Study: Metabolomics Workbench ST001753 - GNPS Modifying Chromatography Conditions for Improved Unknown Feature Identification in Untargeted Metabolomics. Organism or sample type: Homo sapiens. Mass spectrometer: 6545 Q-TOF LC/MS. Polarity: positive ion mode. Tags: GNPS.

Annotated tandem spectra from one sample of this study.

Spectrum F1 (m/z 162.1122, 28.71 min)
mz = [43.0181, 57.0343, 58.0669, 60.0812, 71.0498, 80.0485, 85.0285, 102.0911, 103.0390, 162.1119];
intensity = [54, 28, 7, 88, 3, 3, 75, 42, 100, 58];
label = ["C2H3O+ loss of C5H13NO2", "C3H5O+ loss of C4H11NO2", "", "C3H10N+ loss of C4H6O3", "", "", "C4H5O2+ loss of C3H11NO", "C5H12NO+ loss of C2H4O2", "C4H7O3+ loss of C3H9N", "C7H16NO3+ precursor"]
Best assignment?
The ion is C7H16NO3+. Likely class: Organonitrogen compounds.

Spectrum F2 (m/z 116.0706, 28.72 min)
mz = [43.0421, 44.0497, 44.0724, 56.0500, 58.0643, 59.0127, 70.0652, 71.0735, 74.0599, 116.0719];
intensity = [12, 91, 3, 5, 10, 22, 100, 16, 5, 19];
label = ["", "C2H6N+ loss of C3H4O2", "", "C3H6N+ loss of C2H4O2", "C3H8N+ loss of C2H2O2", "C2H3O2+ loss of C3H7N", "C4H8N+ loss of CH2O2", "", "C3H8NO+ loss of C2H2O", "C5H10NO2+ precursor"]
What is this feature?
The ion is C5H10NO2+.

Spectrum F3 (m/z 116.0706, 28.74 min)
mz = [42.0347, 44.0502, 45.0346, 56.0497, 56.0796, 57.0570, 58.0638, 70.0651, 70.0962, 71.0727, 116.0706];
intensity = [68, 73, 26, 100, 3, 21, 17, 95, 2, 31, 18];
label = ["C2H4N+ loss of C3H6O2", "C2H6N+ loss of C3H4O2", "C2H5O+ loss of C3H5NO", "C3H6N+ loss of C2H4O2", "", "", "", "C4H8N+ loss of CH2O2", "", "", "C5H10NO2+ precursor"]
Which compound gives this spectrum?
The ion is C5H10NO2+.

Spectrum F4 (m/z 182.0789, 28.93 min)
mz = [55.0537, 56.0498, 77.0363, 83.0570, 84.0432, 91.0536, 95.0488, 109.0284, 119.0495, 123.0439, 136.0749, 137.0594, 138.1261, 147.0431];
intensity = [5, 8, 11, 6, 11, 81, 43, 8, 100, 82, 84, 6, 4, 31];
label = ["C4H7+ loss of C5H5NO3", "C3H6N+ loss of C6H6O3", "", "", "C4H6NO+ loss of C5H6O2", "C7H7+ loss of C2H5NO3", "C6H7O+ loss of C3H5NO2", "C6H5O2+ loss of C3H7NO", "C8H7O+ loss of CH5NO2", "C7H7O2+ loss of C2H5NO", "C8H10NO+ loss of CH2O2", "C8H9O2+ loss of CH3NO", "", "C9H7O2+ loss of H2O + NH3"]
Annotation?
[M+H]+ of C9H11NO3: Tyrosine, NC(Cc1ccc(O)cc1)C(=O)O, or an isomer much like it.
Chance of each structure for C9H11NO3 [M+H]+: 0.44 Tyrosine, NC(Cc1ccc(O)cc1)C(=O)O; 0.56 other

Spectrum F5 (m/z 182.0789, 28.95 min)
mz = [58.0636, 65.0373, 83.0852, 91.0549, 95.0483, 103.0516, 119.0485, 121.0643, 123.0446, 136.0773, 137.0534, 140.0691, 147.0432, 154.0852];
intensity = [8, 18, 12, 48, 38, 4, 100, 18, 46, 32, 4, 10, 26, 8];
label = ["", "C5H5+ loss of C4H7NO3", "C6H11+ loss of C3HNO3", "C7H7+ loss of C2H5NO3", "C6H7O+ loss of C3H5NO2", "", "C8H7O+ loss of CH5NO2", "C8H9O+ loss of CH3NO2", "C7H7O2+ loss of C2H5NO", "", "", "", "C9H7O2+ loss of H2O + NH3", "C8H12NO2+ loss of CO"]
Annotation?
The ion is C9H12NO3+. Likely class: Carboxylic acids and derivatives.

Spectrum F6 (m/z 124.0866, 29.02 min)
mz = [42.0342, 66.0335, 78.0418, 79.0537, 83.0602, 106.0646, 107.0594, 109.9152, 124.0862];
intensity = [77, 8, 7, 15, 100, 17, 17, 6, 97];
label = ["C2H4N+ loss of C4H6N2", "C4H4N+ loss of C2H6N2", "", "", "C4H7N2+ loss of C2H3N", "", "C6H7N2+ loss of NH3", "", "C6H10N3+ precursor"]
Which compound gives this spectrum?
The ion is C6H10N3+.

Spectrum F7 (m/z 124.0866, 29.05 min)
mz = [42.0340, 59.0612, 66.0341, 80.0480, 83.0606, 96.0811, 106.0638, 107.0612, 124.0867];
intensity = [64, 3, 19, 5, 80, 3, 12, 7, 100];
label = ["C2H4N+ loss of C4H6N2", "", "C4H4N+ loss of C2H6N2", "", "C4H7N2+ loss of C2H3N", "", "", "C6H7N2+ loss of NH3", "C6H10N3+ precursor"]
What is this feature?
The ion is C6H10N3+.

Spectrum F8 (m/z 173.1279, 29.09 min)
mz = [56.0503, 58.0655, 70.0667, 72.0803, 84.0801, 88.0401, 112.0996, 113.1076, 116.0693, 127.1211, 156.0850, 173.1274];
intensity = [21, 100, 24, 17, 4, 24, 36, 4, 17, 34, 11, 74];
label = ["C3H6N+ loss of C5H11NO2", "C3H8N+ loss of C5H9NO2", "", "C4H10N+ loss of C4H7NO2", "C5H10N+ loss of C3H7NO2", "C3H6NO2+ loss of C5H11N", "", "C6H13N2+ loss of C2H4O2", "C5H10NO2+ loss of C3H7N", "", "", "C8H17N2O2+ precursor"]
Identity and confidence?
Likely formula C8H16N2O2 ([M+H]+, ion C8H17N2O2+). Likely class: Carboxylic acids and derivatives.

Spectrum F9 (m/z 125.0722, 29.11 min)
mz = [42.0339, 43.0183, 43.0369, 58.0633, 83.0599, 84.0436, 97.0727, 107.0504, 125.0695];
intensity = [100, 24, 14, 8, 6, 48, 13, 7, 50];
label = ["C2H4N+ loss of C4H5NO", "C2H3O+ loss of C4H6N2", "", "", "C4H7N2+ loss of C2H2O", "C4H6NO+ loss of C2H3N", "", "", "C6H9N2O+ precursor"]
Identity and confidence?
The ion is C6H9N2O+.

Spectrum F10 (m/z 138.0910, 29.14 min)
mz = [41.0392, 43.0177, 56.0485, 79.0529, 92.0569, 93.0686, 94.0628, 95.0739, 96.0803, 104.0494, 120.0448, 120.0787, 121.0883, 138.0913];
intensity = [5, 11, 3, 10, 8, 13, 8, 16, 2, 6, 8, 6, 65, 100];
label = ["C3H5+ loss of C5H7NO", "C2H3O+ loss of C6H9N", "C3H6N+ loss of C5H6O", "C6H7+ loss of C2H5NO", "", "C7H9+ loss of CH3NO", "", "", "", "C7H6N+ loss of CH6O", "", "", "C8H11N+•", "C8H12NO+ precursor"]
Best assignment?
Likely formula C8H11NO ([M+H]+, ion C8H12NO+).
Chance of each structure: 0.25 2,4,6-Trimethylpyridine 1-oxide, Cc1cc(C)[n+]([O-])c(C)c1 as [M+H]+; 0.13 1-hydroxy-2,4,5-trimethylpyridin-1-ium, Cc1cc(C)[n+](O)cc1C as [M]+; 0.09 1-hydroxy-2,3,6-trimethylpyridin-1-ium, Cc1ccc(C)[n+](O)c1C as [M]+; 0.07 1-hydroxy-2,3,4-trimethylpyridin-1-ium, Cc1cc[n+](O)c(C)c1C as [M]+; 0.04 2,3,5-trimethyl-1-oxidopyridin-1-ium, Cc1cc(C)c(C)[n+]([O-])c1 as [M+H]+; 0.42 other

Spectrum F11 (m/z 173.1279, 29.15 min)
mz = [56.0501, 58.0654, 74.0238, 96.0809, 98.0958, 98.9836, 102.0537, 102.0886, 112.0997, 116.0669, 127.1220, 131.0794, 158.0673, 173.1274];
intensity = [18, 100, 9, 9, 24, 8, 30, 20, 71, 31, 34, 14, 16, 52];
label = ["C3H6N+ loss of C5H11NO2", "C3H8N+ loss of C5H9NO2", "C2H4NO2+ loss of C6H13N", "C6H10N+ loss of C2H7NO2", "C6H12N+ loss of C2H5NO2", "", "C4H8NO2+ loss of C4H9N", "", "", "", "C7H15N2+ loss of CH2O2", "", "", "C8H17N2O2+ precursor"]
Identity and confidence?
Likely formula C8H16N2O2 ([M+H]+, ion C8H17N2O2+).

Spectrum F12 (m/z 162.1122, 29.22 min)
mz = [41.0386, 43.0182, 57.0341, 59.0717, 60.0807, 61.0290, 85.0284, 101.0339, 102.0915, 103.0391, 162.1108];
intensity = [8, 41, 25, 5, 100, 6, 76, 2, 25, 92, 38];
label = ["C3H5+ loss of C4H11NO3", "C2H3O+ loss of C5H13NO2", "C3H5O+ loss of C4H11NO2", "", "C3H10N+ loss of C4H6O3", "C2H5O2+ loss of C5H11NO", "C4H5O2+ loss of C3H11NO", "", "C5H12NO+ loss of C2H4O2", "C4H7O3+ loss of C3H9N", "C7H16NO3+ precursor"]
Which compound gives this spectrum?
The ion is C7H16NO3+. Likely class: Organonitrogen compounds.

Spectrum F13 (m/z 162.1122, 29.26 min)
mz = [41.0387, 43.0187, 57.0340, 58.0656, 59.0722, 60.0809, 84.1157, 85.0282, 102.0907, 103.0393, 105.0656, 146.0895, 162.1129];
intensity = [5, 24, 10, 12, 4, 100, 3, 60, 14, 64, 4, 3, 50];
label = ["C3H5+ loss of C4H11NO3", "C2H3O+ loss of C5H13NO2", "C3H5O+ loss of C4H11NO2", "C3H8N+ loss of C4H8O3", "", "C3H10N+ loss of C4H6O3", "", "C4H5O2+ loss of C3H11NO", "C5H12NO+ loss of C2H4O2", "C4H7O3+ loss of C3H9N", "", "", "C7H16NO3+ precursor"]
Best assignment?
The ion is C7H16NO3+. Likely class: Organonitrogen compounds.

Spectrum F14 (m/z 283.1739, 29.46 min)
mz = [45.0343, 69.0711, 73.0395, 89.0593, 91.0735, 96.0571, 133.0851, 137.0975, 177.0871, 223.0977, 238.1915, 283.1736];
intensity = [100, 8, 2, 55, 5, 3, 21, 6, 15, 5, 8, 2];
label = ["C2H5O+", "C5H9+", "", "C4H9O2+ from *CCOCCO", "", "", "C6H13O3+ from *CCOCCOCCO", "", "", "", "", "C12H27O7+ precursor"]
Identity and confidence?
Hexaethylene glycol, OCCOCCOCCOCCOCCOCCO; C12H26O7, [M+H]+. No standard was run. Likely class: Organooxygen compounds.
Chance of each structure for C12H26O7 [M+H]+: 0.95 Hexaethylene glycol, OCCOCCOCCOCCOCCOCCO; 0.05 other

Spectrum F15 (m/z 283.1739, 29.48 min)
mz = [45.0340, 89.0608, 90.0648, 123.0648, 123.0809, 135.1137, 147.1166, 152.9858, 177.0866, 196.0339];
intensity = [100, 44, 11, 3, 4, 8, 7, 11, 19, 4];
label = ["C2H5O+", "C4H9O2+ from *CCOCCO", "", "", "C8H11O+ loss of C4H16O6", "", "C11H15+ loss of CH12O7", "", "", ""]
Which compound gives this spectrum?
Hexaethylene glycol, OCCOCCOCCOCCOCCOCCO; C12H26O7, [M+H]+. No standard was run.
Chance of each structure for C12H26O7 [M+H]+: 0.93 Hexaethylene glycol, OCCOCCOCCOCCOCCOCCO; 0.07 other

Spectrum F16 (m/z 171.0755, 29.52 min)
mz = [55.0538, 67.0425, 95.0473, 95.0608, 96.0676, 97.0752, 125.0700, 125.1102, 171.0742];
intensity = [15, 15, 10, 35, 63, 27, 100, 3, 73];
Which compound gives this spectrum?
Unknown.

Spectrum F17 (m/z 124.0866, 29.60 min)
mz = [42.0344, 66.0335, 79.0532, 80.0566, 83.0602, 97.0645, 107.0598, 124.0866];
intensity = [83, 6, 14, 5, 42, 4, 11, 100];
label = ["C2H4N+ loss of C4H6N2", "C4H4N+ loss of C2H6N2", "", "", "C4H7N2+ loss of C2H3N", "", "C6H7N2+ loss of NH3", "C6H10N3+ precursor"]
Best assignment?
The ion is C6H10N3+.

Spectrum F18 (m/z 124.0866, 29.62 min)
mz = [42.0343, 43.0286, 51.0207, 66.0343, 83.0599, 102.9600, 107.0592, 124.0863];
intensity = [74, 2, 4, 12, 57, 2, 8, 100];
label = ["C2H4N+ loss of C4H6N2", "", "", "C4H4N+ loss of C2H6N2", "C4H7N2+ loss of C2H3N", "", "C6H7N2+ loss of NH3", "C6H10N3+ precursor"]
What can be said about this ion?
The ion is C6H10N3+. Possibly formed in the source.

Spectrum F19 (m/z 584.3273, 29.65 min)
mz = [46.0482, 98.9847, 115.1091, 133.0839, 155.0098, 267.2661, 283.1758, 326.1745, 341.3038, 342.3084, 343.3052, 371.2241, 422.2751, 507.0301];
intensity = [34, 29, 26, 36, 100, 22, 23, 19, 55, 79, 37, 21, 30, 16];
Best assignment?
No confident match or formula.

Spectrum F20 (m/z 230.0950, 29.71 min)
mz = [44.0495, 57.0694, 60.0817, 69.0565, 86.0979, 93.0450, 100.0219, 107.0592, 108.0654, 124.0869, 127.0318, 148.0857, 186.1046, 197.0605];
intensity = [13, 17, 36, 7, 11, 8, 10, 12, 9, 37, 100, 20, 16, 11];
label = ["C2H6N+ loss of C7H10N2O2S", "C4H9+ loss of C5H7N3O2S", "C3H10N+ loss of C6H6N2O2S", "", "", "C5H5N2+ loss of C4H11NO2S", "C4H6NS+ loss of C5H10N2O2", "C6H7N2+ loss of C3H9NO2S", "", "C6H10N3+ loss of C3H6O2S", "C5H7N2S+ loss of C4H9NO2", "C8H10N3+ loss of CH6O2S", "C8H16N3S+ loss of CO2", "C8H11N3OS+•"]
Which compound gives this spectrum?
The ion is C9H16N3O2S+. Likely class: Carboxylic acids and derivatives.

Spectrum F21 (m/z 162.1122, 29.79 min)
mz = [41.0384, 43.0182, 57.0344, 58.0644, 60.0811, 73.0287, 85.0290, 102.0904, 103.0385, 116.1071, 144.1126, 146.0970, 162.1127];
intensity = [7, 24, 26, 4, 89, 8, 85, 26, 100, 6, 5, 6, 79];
label = ["C3H5+ loss of C4H11NO3", "C2H3O+ loss of C5H13NO2", "C3H5O+ loss of C4H11NO2", "", "C3H10N+ loss of C4H6O3", "C3H5O2+ loss of C4H11NO", "C4H5O2+ loss of C3H11NO", "C5H12NO+ loss of C2H4O2", "C4H7O3+ loss of C3H9N", "C6H14NO+ loss of CH2O2", "", "", "C7H16NO3+ precursor"]
What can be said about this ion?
The ion is C7H16NO3+. Likely class: Organonitrogen compounds.

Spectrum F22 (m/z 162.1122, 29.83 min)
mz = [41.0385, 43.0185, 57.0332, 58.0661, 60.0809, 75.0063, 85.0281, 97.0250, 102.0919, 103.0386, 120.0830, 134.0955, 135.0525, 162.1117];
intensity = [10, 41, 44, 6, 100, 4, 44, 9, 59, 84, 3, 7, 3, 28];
label = ["C3H5+ loss of C4H11NO3", "C2H3O+ loss of C5H13NO2", "C3H5O+ loss of C4H11NO2", "C3H8N+ loss of C4H8O3", "C3H10N+ loss of C4H6O3", "", "C4H5O2+ loss of C3H11NO", "", "C5H12NO+ loss of C2H4O2", "C4H7O3+ loss of C3H9N", "", "", "", "C7H16NO3+ precursor"]
What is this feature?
The ion is C7H16NO3+. Likely class: Organonitrogen compounds.

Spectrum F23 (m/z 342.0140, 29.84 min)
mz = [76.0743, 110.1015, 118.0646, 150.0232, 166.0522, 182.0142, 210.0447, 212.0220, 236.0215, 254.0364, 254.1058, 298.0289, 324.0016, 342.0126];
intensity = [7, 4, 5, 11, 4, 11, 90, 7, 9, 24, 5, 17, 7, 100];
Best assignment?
Unknown.

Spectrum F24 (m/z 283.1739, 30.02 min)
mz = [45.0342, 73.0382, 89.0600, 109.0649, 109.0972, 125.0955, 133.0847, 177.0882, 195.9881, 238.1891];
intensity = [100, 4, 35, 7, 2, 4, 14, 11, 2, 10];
label = ["C2H5O+", "", "C4H9O2+ from *CCOCCO", "C7H9O+ loss of C5H18O6", "", "", "C6H13O3+ from *CCOCCOCCO", "", "", ""]
Best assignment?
Hexaethylene glycol, OCCOCCOCCOCCOCCOCCO; C12H26O7, [M+H]+. No standard was run. Likely class: Organooxygen compounds.
Chance of each structure for C12H26O7 [M+H]+: 0.95 Hexaethylene glycol, OCCOCCOCCOCCOCCOCCO; 0.05 other

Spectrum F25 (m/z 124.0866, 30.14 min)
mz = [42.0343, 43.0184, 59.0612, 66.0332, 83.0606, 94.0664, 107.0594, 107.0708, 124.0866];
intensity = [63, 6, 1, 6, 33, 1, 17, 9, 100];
label = ["C2H4N+ loss of C4H6N2", "", "", "C4H4N+ loss of C2H6N2", "C4H7N2+ loss of C2H3N", "", "C6H7N2+ loss of NH3", "", "C6H10N3+ precursor"]
Which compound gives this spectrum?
The ion is C6H10N3+.

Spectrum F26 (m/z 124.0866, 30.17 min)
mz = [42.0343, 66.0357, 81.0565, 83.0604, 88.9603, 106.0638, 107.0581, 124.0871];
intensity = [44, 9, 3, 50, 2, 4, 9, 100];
label = ["C2H4N+ loss of C4H6N2", "", "", "C4H7N2+ loss of C2H3N", "", "", "", "C6H10N3+ precursor"]
Which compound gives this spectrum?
The ion is C6H10N3+.

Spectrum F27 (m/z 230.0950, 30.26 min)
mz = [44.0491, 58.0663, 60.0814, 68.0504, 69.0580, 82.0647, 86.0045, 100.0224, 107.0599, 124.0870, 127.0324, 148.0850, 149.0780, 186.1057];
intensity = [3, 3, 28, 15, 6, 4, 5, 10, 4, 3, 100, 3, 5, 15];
label = ["", "", "C3H10N+ protonated trimethylamine", "C4H6N+ loss of C5H10N2O2S", "", "", "", "C4H6NS+ loss of C5H10N2O2", "", "", "C5H7N2S+ loss of C4H9NO2", "", "", "C8H16N3S+ loss of CO2"]
Which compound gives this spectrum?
Putatively Ergothioneine (C9H16N3O2S, [M]+): [nH]1c(CC(C(=O)O)[N+](C)(C)C)c[nH]c1=S Stereochemistry is not determined. Class: Organic acids and derivatives > Carboxylic acids and derivatives.

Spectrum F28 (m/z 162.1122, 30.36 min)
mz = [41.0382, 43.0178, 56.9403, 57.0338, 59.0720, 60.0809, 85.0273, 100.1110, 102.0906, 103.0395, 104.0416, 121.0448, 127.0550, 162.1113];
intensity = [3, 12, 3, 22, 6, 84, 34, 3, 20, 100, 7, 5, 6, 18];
label = ["", "C2H3O+ loss of C5H13NO2", "", "C3H5O+ loss of C4H11NO2", "", "C3H10N+ loss of C4H6O3", "C4H5O2+ loss of C3H11NO", "", "C5H12NO+ loss of C2H4O2", "C4H7O3+ loss of C3H9N", "", "", "", "C7H16NO3+ precursor"]
Annotation?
The ion is C7H16NO3+. Likely class: Organonitrogen compounds.

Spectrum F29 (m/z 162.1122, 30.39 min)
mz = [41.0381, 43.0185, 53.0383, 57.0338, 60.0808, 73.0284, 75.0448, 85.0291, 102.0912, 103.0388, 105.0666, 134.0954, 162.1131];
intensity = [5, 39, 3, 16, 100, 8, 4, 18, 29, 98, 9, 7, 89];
label = ["C3H5+ loss of C4H11NO3", "C2H3O+ loss of C5H13NO2", "", "C3H5O+ loss of C4H11NO2", "C3H10N+ loss of C4H6O3", "C3H5O2+ loss of C4H11NO", "", "C4H5O2+ loss of C3H11NO", "C5H12NO+ loss of C2H4O2", "C4H7O3+ loss of C3H9N", "", "", "C7H16NO3+ precursor"]
What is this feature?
The ion is C7H16NO3+. Likely class: Organonitrogen compounds.

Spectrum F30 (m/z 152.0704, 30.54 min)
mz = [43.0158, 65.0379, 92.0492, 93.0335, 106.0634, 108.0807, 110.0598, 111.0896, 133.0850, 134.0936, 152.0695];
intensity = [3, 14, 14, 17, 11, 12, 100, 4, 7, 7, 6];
label = ["", "C5H5+ loss of C3H5NO2", "C6H6N+ loss of C2H4O2", "C6H5O+ loss of C2H5NO", "", "", "C6H8NO+ loss of C2H2O", "", "", "", "C8H10NO2+ precursor"]
Annotation?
[M+H]+ of C8H9NO2. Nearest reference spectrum Acetaminophen, c1cc(NC(C)=O)ccc1O; the fit is partial, so an isomer is as likely. Could also be 2-Acetamidophenol (CC(=O)Nc1ccccc1O). Class: Phenols.

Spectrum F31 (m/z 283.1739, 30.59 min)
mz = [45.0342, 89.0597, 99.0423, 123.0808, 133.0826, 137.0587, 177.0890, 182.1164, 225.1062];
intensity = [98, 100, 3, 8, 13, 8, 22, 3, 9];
label = ["C2H5O+", "C4H9O2+ from *CCOCCO", "", "C8H11O+ loss of C4H16O6", "", "C8H9O2+ loss of C4H18O5", "", "", ""]
What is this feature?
Hexaethylene glycol, OCCOCCOCCOCCOCCOCCO; C12H26O7, [M+H]+. No standard was run. Likely class: Organooxygen compounds.
Chance of each structure for C12H26O7 [M+H]+: 0.95 Hexaethylene glycol, OCCOCCOCCOCCOCCOCCO; 0.05 other

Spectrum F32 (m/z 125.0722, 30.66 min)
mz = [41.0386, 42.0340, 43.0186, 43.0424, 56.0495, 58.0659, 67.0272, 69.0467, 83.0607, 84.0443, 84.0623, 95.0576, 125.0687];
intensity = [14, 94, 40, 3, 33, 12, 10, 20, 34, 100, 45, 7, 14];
label = ["C3H5+ loss of C3H4N2O", "C2H4N+ loss of C4H5NO", "C2H3O+ loss of C4H6N2", "", "C3H6N+ loss of C3H3NO", "C3H8N+ loss of C3HNO", "", "", "C4H7N2+ loss of C2H2O", "C4H6NO+ loss of C2H3N", "", "", ""]
What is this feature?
The ion is C6H9N2O+.

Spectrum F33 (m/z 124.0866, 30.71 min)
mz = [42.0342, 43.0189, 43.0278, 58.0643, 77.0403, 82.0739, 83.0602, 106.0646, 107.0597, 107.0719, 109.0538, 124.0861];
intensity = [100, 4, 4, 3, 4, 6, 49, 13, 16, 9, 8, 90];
label = ["C2H4N+ loss of C4H6N2", "", "", "", "", "", "C4H7N2+ loss of C2H3N", "", "C6H7N2+ loss of NH3", "", "", "C6H10N3+ precursor"]
Best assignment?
The ion is C6H10N3+.
